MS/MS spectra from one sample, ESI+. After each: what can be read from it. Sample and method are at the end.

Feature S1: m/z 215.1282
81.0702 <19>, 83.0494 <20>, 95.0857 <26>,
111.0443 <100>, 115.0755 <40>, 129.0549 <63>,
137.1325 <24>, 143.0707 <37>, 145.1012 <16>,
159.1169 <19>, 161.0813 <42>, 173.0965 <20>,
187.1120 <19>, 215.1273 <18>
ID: Composition C11H19O4+; not identified further. (p = 1.00). Retention 9.5 min.
Assigned peaks: 81.0702 C6H9+; 83.0494 C5H7O+; 95.0857 C7H11+; 111.0443 C6H7O2+; 115.0755 C6H11O2+; 129.0549 C6H9O3+ (C5H10O lost); 137.1325 C10H17+ (CH2O4 lost); 143.0707 C7H11O3+ (C4H8O lost); 161.0813 C7H13O4+ (C4H6 lost); 215.1273 C11H19O4+ precursor

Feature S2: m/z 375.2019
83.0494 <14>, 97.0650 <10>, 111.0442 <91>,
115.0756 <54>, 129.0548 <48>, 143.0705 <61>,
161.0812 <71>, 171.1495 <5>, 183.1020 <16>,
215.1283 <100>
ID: Composition C18H31O8+; not identified further. (p = 1.00). Retention 9.5 min.
Assigned peaks: 83.0494 C5H7O+; 97.0650 C6H9O+; 111.0442 C6H7O2+; 115.0756 C6H11O2+; 129.0548 C6H9O3+; 143.0705 C7H11O3+; 161.0812 C7H13O4+; 183.1020 C10H15O3+; 215.1283 C11H19O4+

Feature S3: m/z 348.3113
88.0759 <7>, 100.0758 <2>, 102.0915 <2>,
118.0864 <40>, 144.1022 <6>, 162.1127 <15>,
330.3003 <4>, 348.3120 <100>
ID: Composition C19H42NO4+; not identified further. Likely class: Organooxygen compounds. (p = 1.00). Retention 9.4 min.
Assigned peaks: 88.0759 C4H10NO+; 100.0758 C5H10NO+; 102.0915 C5H12NO+; 118.0864 C5H12NO2+; 144.1022 C7H14NO2+; 162.1127 C7H16NO3+; 330.3003 C19H40NO3+ (H2O lost); 348.3120 C19H42NO4+ precursor

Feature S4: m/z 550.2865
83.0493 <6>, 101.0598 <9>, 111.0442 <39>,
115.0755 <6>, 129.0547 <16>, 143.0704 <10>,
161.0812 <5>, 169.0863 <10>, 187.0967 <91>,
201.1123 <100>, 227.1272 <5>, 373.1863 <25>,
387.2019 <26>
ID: Ion C25H44NO12+, likely [M+NH4]+ of C25H40O12; structure open. Likely class: Carboxylic acids and derivatives. (p = 0.99). Retention 9.4 min.
Assigned peaks: 83.0493 C5H7O+; 101.0598 C5H9O2+; 111.0442 C6H7O2+; 115.0755 C6H11O2+; 129.0547 C6H9O3+; 143.0704 C7H11O3+; 161.0812 C7H13O4+; 169.0863 C9H13O3+; 187.0967 C9H15O4+; 201.1123 C10H17O4+; 227.1272 C12H19O4+; 373.1863 C18H29O8+; 387.2019 C19H31O8+

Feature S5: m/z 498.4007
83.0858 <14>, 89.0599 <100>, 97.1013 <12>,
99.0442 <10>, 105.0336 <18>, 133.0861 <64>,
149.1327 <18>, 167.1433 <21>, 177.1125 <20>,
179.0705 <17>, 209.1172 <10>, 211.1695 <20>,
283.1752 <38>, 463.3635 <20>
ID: Ion C25H56NO8+, likely [M+NH4]+ of C25H52O8; structure open. (p = 0.98). Retention 9.5 min.
Assigned peaks: 83.0858 C6H11+; 89.0599 C4H9O2+; 97.1013 C7H13+; 99.0442 C5H7O2+; 105.0336 C7H5O+; 133.0861 C6H13O3+; 149.1327 C11H17+; 167.1433 C11H19O+; 177.1125 C8H17O4+; 179.0705 C10H11O3+; 209.1172 C12H17O3+; 211.1695 C13H23O2+; 283.1752 C12H27O7+; 463.3635 C25H51O7+ (H2O + NH3 lost)

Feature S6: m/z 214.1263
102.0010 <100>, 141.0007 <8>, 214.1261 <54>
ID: [M+H]+ of C11H19NOS: Octhilinone, CCCCCCCCn1sccc1=O. (p = 0.97). Retention 9.4 min.
Assigned peaks: 102.0010 C3H4NOS+; 214.1261 C11H20NOS+ precursor
Ranked candidates for C11H19NOS [M+H]+: 0.97 Octhilinone, CCCCCCCCn1sccc1=O; 0.03 not listed

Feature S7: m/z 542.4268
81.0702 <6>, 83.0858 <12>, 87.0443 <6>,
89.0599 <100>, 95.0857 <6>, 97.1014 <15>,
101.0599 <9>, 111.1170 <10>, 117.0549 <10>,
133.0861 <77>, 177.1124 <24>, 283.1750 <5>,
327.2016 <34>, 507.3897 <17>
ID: Ion C27H60NO9+, likely [M+NH4]+ of C27H56O9; structure open. (p = 0.98). Retention 9.5 min.
Assigned peaks: 81.0702 C6H9+; 83.0858 C6H11+; 87.0443 C4H7O2+; 89.0599 C4H9O2+; 95.0857 C7H11+; 97.1014 C7H13+; 101.0599 C5H9O2+; 111.1170 C8H15+; 117.0549 C5H9O3+; 133.0861 C6H13O3+; 177.1124 C8H17O4+; 283.1750 C12H27O7+; 327.2016 C14H31O8+; 507.3897 C27H55O8+ (H2O + NH3 lost)

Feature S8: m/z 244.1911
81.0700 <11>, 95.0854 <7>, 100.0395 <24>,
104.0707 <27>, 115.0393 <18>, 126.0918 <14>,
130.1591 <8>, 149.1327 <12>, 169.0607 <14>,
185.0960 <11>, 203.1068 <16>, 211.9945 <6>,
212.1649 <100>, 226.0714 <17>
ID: Ion C13H26NO3+, likely [M+H]+ of C13H25NO3; structure open. Likely class: Fatty Acyls. (p = 0.91). Retention 9.4 min.
Assigned peaks: 81.0700 C6H9+; 95.0854 C7H11+; 100.0395 C4H6NO2+; 104.0707 C4H10NO2+; 115.0393 C5H7O3+; 126.0918 C7H12NO+; 130.1591 C8H20N+; 149.1327 C11H17+ (C2H9NO3 lost); 212.1649 C12H22NO2+ (CH4O lost)
Ranked candidates for C13H25NO3 [M+H]+: 0.26 methyl 4-(octylamino)-4-oxobutanoate, CCCCCCCCNC(=O)CCC(=O)OC; 0.74 not listed

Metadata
Source given for the study: environmental samples
Acquired on: Q Exactive
Study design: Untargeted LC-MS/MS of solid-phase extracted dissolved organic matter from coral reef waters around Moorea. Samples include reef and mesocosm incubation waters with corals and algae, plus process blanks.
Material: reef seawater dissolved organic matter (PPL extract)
Extract: solid-phase extraction (PPL)
Setting: coral reef, Moorea
Project: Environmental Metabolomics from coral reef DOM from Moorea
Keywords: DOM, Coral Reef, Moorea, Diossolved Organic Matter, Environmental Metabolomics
